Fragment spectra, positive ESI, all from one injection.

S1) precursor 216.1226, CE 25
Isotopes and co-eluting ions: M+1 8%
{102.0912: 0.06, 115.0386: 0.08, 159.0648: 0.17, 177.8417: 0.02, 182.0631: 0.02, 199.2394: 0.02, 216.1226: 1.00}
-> Composition C10H18NO4+; not identified further. Retention 80 s.

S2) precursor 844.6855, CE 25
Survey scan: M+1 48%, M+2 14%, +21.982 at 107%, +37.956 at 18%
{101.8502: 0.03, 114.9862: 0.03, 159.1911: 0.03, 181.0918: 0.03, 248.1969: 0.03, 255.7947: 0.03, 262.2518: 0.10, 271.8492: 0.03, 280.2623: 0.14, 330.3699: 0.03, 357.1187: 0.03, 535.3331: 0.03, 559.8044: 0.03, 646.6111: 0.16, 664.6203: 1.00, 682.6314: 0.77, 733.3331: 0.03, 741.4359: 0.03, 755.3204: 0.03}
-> Likely formula C48H93NO10 ([M+H]+, ion C48H94NO10+). Class: Sphingolipids. Retention 1262 s.

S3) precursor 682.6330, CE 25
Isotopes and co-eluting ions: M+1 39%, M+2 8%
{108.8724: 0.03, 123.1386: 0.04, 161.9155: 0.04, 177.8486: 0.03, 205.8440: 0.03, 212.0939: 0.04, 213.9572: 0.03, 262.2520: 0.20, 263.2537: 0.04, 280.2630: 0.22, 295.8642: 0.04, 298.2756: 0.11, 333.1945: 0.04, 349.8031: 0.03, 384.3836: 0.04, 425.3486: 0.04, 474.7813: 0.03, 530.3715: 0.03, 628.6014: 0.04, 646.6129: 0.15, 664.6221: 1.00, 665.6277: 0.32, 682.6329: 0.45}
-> Likely formula C42H83NO5 ([M+H]+, ion C42H84NO5+). Class: Sphingolipids. Retention 1267 s.

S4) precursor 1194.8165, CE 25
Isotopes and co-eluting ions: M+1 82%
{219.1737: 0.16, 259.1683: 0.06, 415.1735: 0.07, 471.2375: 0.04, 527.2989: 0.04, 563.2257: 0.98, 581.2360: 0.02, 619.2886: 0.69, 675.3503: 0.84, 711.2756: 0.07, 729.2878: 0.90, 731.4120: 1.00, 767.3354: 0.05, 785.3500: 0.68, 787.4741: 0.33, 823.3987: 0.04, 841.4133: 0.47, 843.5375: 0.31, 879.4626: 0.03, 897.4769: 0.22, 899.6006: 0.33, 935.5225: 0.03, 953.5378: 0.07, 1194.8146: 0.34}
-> Antioxidant 1010, CC(C)(C)c1cc(CCC(=O)OCC(COC(=O)CCc2cc(C(C)(C)C)c(O)c(C(C)(C)C)c2)(COC(=O)CCc2cc(C(C)(C)C)c(O)c(C(C)(C)C)c2)COC(=O)CCc2cc(C(C)(C)C)c(O)c(C(C)(C)C)c2)cc(C(C)(C)C)c1O; C73H108O12, [M+NH4]+. No standard was run. Retention 1119 s.

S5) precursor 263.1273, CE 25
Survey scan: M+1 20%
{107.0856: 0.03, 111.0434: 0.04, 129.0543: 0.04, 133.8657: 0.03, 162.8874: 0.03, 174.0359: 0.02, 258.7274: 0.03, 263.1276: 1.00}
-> Composition C15H19O4+; not identified further. Retention 619 s.
Ranked candidates for C15H18O4 [M+H]+: ethyl (E)-3-[(2S,4S)-2-phenyl-1,3-dioxan-4-yl]prop-2-enoate, CCOC(=O)C=CC1CCOC(c2ccccc2)O1 (12%); CCOC(=O)C12COC(c3ccccc3)OCC1C2 (4%); not listed (84%)

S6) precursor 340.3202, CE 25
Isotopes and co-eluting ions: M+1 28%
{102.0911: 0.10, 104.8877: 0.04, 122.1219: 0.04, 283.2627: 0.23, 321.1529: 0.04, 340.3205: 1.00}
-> Composition C21H42NO2+; not identified further. Retention 590 s.

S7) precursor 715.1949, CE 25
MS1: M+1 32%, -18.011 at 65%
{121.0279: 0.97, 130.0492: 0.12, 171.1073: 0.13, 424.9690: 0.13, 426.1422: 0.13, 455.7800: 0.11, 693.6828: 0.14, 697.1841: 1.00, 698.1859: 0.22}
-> Level 4: C31H36F2N2O13S | [M+H]+. Retention 764 s.

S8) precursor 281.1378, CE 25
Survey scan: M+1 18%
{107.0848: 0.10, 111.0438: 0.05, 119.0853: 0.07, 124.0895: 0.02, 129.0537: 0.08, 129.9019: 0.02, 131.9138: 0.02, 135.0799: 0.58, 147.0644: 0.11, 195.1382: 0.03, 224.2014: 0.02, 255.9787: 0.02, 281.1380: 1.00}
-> Composition C15H21O5+; not identified further. Retention 169 s.
Ranked candidates for C15H22O6 [M+H-H2O]+: Cc1ccc(C2OC(CO)C(O)C(C(O)CO)O2)cc1C (10%); Cc1ccc(C2OCC(O)C(C(O)C(O)CO)O2)cc1C (5%); not listed (85%)

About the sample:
Species: Hevea spruceana
MS platform: Thermo LTQ XL
Study design: Latex lipidomes of six Hevea species and varieties were compared to find lipid differences that may underlie latex properties. H. brasiliensis was compared with related Hevea species, using three biological replicates per sample.
This injection: material: latex; method: positive mode, reversed phase C18; species: H. spruceana; chromatography: Reversed phase; CERI L-column3 C18 Metal-Free column (100 x 2mm, 2µm); sample source: Latex
Dataset: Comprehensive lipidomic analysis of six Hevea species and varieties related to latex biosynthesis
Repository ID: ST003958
